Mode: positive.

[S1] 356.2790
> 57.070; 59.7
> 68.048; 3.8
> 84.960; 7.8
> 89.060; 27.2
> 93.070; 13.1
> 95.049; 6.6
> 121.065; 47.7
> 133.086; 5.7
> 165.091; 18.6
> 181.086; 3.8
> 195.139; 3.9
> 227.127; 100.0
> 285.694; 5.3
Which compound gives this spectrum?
Ion formula C20H38NO4+; adduct and structure open. Confidence 1.00. Elutes at 7.6 min.
Fragment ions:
- 57.070 C4H9+
- 93.070 C7H9+
- 95.049 C6H7O+
- 121.065 C8H9O+
- 165.091 C10H13O2+
- 227.127 C12H19O4+

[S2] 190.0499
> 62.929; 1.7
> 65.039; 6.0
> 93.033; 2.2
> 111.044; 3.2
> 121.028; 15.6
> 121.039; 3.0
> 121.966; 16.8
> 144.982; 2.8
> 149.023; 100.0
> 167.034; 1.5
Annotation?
Ion formula C10H8NO3+; adduct and structure open. Confidence 0.99. Elutes at 7.7 min.
Fragment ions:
- 65.039 C5H5+
- 121.028 C7H5O2+
- 149.023 C8H5O3+

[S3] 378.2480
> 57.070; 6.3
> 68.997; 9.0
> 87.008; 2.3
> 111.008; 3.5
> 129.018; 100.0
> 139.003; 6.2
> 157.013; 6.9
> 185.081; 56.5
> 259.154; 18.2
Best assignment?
C18H32O7, seen as [M+NH4]+. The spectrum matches Tributyl citrate, CCCCOC(=O)CC(O)(CC(=O)OCCCC)C(=O)OCCCC (MSI level 2). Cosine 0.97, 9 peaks. Elutes at 7.7 min.
Fragment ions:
- 57.070 C4H9+
- 68.997 C3HO2+
- 87.008 C3H3O3+
- 111.008 C5H3O3+
- 129.018 C5H5O4+
- 157.013 C6H5O5+
- 185.081 C9H13O4+
- 259.154 C13H23O5+

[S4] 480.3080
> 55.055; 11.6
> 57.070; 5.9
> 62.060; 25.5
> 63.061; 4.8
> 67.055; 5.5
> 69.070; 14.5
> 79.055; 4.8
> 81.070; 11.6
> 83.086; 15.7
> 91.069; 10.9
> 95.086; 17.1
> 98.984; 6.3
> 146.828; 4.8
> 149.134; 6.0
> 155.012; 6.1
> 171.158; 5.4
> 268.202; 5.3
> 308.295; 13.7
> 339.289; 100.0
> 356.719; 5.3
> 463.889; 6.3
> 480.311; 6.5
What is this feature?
Lipid: LPE 18:1 (C23H46NO7P, [M+H]+). Elutes at 7.7 min.
Fragment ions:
- 55.055 C4H7+
- 57.070 C4H9+
- 62.060 C2H8NO+
- 67.055 C5H7+
- 69.070 C5H9+
- 79.055 C6H7+
- 81.070 C6H9+
- 83.086 C6H11+
- 95.086 C7H11+
- 98.984 H4O4P+
- 308.295 C20H38NO+
- 339.289 C21H39O3+
- 480.311 C23H47NO7P+ (precursor)

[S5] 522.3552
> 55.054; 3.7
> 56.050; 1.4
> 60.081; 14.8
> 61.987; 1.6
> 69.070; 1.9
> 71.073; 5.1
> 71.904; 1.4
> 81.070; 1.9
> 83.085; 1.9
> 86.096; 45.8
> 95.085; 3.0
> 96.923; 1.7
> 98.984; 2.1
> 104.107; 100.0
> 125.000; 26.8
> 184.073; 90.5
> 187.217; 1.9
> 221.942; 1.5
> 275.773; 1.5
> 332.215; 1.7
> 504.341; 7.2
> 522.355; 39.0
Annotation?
Lipid: LPC 18:1 (C26H52NO7P, [M+H]+). Elutes at 7.7 min.
Fragment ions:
- 60.081 C3H10N+
- 86.096 C5H12N+
- 104.107 C5H14NO+
- 125.000 C2H6O4P+
- 184.073 C5H15NO4P+
- 522.355 C26H53NO7P+ (precursor)

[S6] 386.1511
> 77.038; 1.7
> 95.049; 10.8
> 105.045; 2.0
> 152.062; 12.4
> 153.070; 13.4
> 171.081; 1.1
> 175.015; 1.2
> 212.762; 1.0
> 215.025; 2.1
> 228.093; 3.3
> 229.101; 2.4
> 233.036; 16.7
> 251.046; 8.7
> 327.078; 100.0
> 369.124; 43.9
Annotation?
Likely formula C21H21O4P ([M+NH4]+, ion C21H25NO4P+). Confidence 0.97. Elutes at 7.9 min.
Fragment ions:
- 95.049 C6H7O+
- 153.070 C12H9+
- 233.036 C12H10O3P+
- 251.046 C12H12O4P+
- 327.078 C18H16O4P+
- 369.124 C21H22O4P+
Candidates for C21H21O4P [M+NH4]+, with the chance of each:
- 2-Isopropylphenyl diphenyl phosphate, CC(C)c1ccccc1OP(=O)(Oc1ccccc1)Oc1ccccc1: 18%
- diphenyl (4-propan-2-ylphenyl) phosphate, CC(C)c1ccc(OP(=O)(Oc2ccccc2)Oc2ccccc2)cc1: 5%
- none of these: 77%

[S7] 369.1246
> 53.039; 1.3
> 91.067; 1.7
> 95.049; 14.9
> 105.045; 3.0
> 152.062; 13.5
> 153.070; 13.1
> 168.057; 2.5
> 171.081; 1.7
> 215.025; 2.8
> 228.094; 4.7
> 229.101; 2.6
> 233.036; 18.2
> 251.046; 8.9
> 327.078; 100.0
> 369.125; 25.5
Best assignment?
Ion formula C21H22O4P+; adduct and structure open. Confidence 1.00. Elutes at 7.9 min.
Fragment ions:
- 95.049 C6H7O+
- 152.062 C12H8+•
- 153.070 C12H9+
- 233.036 C12H10O3P+
- 251.046 C12H12O4P+
- 327.078 C18H16O4P+
- 369.125 C21H22O4P+ (precursor)

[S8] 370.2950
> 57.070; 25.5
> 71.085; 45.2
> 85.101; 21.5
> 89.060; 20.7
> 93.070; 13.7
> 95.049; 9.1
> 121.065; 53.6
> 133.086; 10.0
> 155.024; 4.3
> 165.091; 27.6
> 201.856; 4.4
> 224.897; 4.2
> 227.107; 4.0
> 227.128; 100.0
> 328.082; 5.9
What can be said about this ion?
Likely formula C21H36O4 ([M+NH4]+, ion C21H40NO4+). Confidence 0.96. Elutes at 8.0 min.
Fragment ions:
- 57.070 C4H9+
- 71.085 C5H11+
- 85.101 C6H13+
- 93.070 C7H9+
- 95.049 C6H7O+
- 121.065 C8H9O+
- 165.091 C10H13O2+
- 227.128 C12H19O4+
Candidates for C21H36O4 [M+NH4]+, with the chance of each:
- CCCCCCC(C)(C)c1ccc(OCCOCCOCCO)cc1: 30%
- none of these: 70%

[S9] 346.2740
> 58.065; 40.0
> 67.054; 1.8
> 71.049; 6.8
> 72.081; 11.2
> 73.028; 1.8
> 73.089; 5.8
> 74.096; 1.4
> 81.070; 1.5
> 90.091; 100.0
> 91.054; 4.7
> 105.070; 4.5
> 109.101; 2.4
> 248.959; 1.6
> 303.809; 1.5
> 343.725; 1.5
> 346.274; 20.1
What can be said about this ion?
Formula C22H35NO2 ([M+H]+), rings plus double bonds: 6. No structure assigned. Elutes at 8.1 min.
Fragment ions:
- 58.065 C3H8N+
- 71.049 C4H7O+
- 72.081 C4H10N+
- 90.091 C4H12NO+
- 91.054 C7H7+
- 105.070 C8H9+
- 346.274 C22H36NO2+ (precursor)

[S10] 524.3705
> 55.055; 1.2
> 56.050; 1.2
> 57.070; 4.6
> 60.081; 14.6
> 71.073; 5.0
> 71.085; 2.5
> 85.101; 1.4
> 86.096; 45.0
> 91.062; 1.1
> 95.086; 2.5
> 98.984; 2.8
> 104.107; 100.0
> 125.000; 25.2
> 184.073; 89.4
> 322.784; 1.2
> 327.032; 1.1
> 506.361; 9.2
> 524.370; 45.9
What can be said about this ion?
LPC 18:0, C26H54NO7P, [M+H]+; lysophosphatidylcholine by its class-specific fragments. Elutes at 8.2 min.
Fragment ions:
- 57.070 C4H9+
- 60.081 C3H10N+
- 86.096 C5H12N+
- 104.107 C5H14NO+
- 125.000 C2H6O4P+
- 184.073 C5H15NO4P+
- 506.361 C26H53NO6P+
- 524.370 C26H55NO7P+ (precursor)

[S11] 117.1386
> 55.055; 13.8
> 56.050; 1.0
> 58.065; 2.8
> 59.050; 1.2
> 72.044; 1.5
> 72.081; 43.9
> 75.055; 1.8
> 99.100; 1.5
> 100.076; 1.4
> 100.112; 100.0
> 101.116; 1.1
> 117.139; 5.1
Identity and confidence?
Likely formula C6H16N2 ([M+H]+, ion C6H17N2+). Likely class: Organonitrogen compounds. Confidence 0.99. Elutes at 8.3 min.
Fragment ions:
- 55.055 C4H7+
- 72.081 C4H10N+
- 100.112 C6H14N+
- 117.139 C6H17N2+ (precursor)

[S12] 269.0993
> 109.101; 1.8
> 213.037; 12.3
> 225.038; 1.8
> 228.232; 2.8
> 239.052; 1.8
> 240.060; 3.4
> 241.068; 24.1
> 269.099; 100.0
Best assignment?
[M+H]+ of C17H16OS: 2,4-Diethyl-thioxanthen-9-one, CCc1cc(CC)c2sc3ccccc3c(=O)c2c1. Confidence 0.95. Elutes at 8.3 min.
Fragment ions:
- 213.037 C13H9OS+
- 239.052 C15H11OS+
- 240.060 C15H12OS+•
- 241.068 C15H13OS+
- 269.099 C17H17OS+ (precursor)
Candidates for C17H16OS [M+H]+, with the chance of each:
- 2,4-Diethyl-thioxanthen-9-one, CCc1cc(CC)c2sc3ccccc3c(=O)c2c1: 95%
- none of these: 5%

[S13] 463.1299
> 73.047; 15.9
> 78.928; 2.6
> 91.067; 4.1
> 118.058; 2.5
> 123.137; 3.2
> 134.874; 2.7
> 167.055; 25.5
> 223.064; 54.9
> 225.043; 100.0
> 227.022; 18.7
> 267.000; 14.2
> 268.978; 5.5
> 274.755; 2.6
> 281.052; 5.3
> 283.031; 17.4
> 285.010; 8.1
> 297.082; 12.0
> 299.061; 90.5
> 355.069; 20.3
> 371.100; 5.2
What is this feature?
Ion formula C23H22F3N2O3S+; adduct and structure open. Confidence 0.92. Elutes at 8.4 min.
Fragment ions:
- 91.067 C3H8FN2+
- 281.052 C16H7F2N2O+
- 299.061 C16H13NO3S+•
- 355.069 C19H10F3N2O2+

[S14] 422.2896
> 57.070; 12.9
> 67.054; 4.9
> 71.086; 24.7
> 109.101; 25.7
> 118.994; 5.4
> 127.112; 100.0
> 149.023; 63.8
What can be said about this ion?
Ion formula C24H40NO5+; adduct and structure open. Confidence 0.94. Elutes at 8.4 min.
Fragment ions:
- 57.070 C4H9+
- 67.054 C5H7+
- 71.086 C5H11+
- 109.101 C8H13+
- 127.112 C8H15O+
- 149.023 C8H5O3+

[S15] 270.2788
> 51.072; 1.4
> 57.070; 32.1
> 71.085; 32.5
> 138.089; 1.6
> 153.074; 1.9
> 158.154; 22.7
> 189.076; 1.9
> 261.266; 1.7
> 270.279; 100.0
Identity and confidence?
Likely formula C17H35NO ([M+H]+, ion C17H36NO+). Confidence 0.97. Elutes at 8.6 min.
Fragment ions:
- 57.070 C4H9+
- 71.085 C5H11+
- 158.154 C9H20NO+
- 270.279 C17H36NO+ (precursor)
Candidates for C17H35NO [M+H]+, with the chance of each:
- N,N-bis(2-ethylhexyl)formamide, CCCCC(CC)CN(C=O)CC(CC)CCCC: 28%
- N,N-dioctylformamide, CCCCCCCCN(C=O)CCCCCCCC: 6%
- N-octylnonanamide, CCCCCCCCNC(=O)CCCCCCCC: 4%
- none of these: 62%

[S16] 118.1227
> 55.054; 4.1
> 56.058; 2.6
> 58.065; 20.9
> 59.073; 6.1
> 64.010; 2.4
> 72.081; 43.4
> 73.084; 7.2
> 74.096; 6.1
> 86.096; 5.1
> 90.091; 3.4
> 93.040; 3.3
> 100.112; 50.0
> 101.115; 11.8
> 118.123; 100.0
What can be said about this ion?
Likely formula C6H15NO ([M+H]+, ion C6H16NO+). Confidence 0.98. Elutes at 8.7 min.
Fragment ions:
- 55.054 C4H7+
- 58.065 C3H8N+
- 72.081 C4H10N+
- 74.096 C4H12N+
- 86.096 C5H12N+
- 90.091 C4H12NO+
- 100.112 C6H14N+
- 118.123 C6H16NO+ (precursor)
Candidates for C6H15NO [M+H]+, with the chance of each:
- N,N-Diethylethanolamine, CCN(CC)CCO: 37%
- 3-(ethylamino)butan-2-ol, CCNC(C)C(C)O: 7%
- none of these: 56%

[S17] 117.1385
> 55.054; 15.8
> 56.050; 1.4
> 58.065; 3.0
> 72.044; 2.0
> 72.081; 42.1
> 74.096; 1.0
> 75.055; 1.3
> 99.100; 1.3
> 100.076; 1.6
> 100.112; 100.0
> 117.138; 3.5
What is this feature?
Likely formula C6H16N2 ([M+H]+, ion C6H17N2+). Confidence 0.99. Elutes at 9.1 min.
Fragment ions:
- 55.054 C4H7+
- 72.081 C4H10N+
- 100.112 C6H14N+
- 117.138 C6H17N2+ (precursor)

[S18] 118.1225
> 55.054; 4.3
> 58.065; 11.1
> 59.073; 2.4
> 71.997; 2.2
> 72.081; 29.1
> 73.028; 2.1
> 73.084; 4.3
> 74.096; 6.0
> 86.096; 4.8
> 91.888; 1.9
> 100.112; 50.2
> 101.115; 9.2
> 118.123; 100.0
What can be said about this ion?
Likely formula C6H15NO ([M+H]+, ion C6H16NO+). Confidence 0.98. Elutes at 9.2 min.
Fragment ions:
- 55.054 C4H7+
- 58.065 C3H8N+
- 72.081 C4H10N+
- 74.096 C4H12N+
- 86.096 C5H12N+
- 100.112 C6H14N+
- 118.123 C6H16NO+ (precursor)
Candidates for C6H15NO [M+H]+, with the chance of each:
- N,N-Diethylethanolamine, CCN(CC)CCO: 38%
- 3-(ethylamino)butan-2-ol, CCNC(C)C(C)O: 7%
- none of these: 55%

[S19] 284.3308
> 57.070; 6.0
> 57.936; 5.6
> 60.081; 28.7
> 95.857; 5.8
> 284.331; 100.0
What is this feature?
Ion formula C19H42N+; adduct and structure open. Confidence 1.00. Elutes at 9.4 min.
Fragment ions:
- 57.070 C4H9+
- 60.081 C3H10N+
- 284.331 C19H42N+ (precursor)

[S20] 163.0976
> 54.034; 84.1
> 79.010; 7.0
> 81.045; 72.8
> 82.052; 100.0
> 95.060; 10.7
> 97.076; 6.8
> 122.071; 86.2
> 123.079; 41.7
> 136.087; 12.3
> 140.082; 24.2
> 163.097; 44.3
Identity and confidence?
Ion formula C8H11N4+; adduct and structure open. Confidence 1.00. Elutes at 9.6 min.
Fragment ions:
- 54.034 C3H4N+
- 81.045 C4H5N2+
- 95.060 C5H7N2+
- 97.076 C5H9N2+
- 122.071 C6H8N3+
- 123.079 C6H9N3+•
- 136.087 C7H10N3+
- 163.097 C8H11N4+ (precursor)

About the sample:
Mass spectrometer: Q Exactive
Study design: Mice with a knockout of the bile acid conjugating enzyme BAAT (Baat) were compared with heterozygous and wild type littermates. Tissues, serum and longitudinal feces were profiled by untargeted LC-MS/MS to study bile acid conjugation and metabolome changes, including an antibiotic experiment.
Sample metadata: run type: blank
Data set: BAAT knockout mouse metabolome
Accession: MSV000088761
